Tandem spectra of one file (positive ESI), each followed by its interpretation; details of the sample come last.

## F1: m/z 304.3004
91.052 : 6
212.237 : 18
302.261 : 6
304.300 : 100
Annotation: Composition C21H38N+; not identified further. Likely class: Benzene and substituted derivatives. It comes off at 12.2 min.
Annotated peaks: 304.300: C21H38N+ precursor; 212.237: C14H30N+

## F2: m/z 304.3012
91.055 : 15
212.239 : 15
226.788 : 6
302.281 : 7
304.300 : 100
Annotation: Composition C21H38N+; not identified further. Likely class: Benzene and substituted derivatives. It comes off at 13.8 min.
Annotated peaks: 304.300: C21H38N+ precursor; 212.239: C14H30N+; 91.055: C7H7+

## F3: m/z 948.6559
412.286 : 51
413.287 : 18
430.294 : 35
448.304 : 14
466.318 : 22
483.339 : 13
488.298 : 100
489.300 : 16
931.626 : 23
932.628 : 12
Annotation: Composition C52H90N3O12+; not identified further. Another ion of the same compound would help confirm this. It comes off at 5.7 min.
Annotated peaks: 932.628: C51H86N3O12+; 931.626: C52H87N2O12+

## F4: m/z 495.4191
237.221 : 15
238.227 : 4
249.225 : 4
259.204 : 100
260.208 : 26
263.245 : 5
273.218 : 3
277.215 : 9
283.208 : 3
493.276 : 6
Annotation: Composition C32H56NaO2+; not identified further. It comes off at 9.0 min.

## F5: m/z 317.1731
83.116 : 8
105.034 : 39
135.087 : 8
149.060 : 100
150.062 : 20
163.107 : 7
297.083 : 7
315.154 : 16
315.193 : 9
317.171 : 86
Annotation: Composition C17H26NaO4+; not identified further. Another ion of the same compound would help confirm this. It comes off at 6.6 min.
Annotated peaks: 317.171: C17H26NaO4+ precursor; 149.060: C9H9O2+; 105.034: C7H5O+

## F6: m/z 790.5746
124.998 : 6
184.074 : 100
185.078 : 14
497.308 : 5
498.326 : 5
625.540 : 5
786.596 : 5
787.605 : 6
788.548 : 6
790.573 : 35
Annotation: Lipid PC O-38:7 (C46H80NO7P, [M+H]+); chains and positions are not fixed. It comes off at 10.7 min.
Annotated peaks: 790.573: C46H81NO7P+ precursor; 497.308: C27H46O6P+; 124.998: C2H6O4P+

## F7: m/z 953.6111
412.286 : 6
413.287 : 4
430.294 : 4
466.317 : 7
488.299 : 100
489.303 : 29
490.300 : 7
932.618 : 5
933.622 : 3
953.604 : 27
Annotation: Composition C52H86N2NaO12+; not identified further. It comes off at 5.7 min.

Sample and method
Organism: Cyanobacteria
Mass spectrometer: maXis
Preparation in this study: Crude extracts of field-collected cyanobacteria analysed by LC-MS/MS on a Bruker maXis instrument.
Material: field-collected marine cyanobacteria crude extract
Method: maXis LC-MS/MS
Title: Marine Cyanobacteria of Panamanian and Red Sea Origin
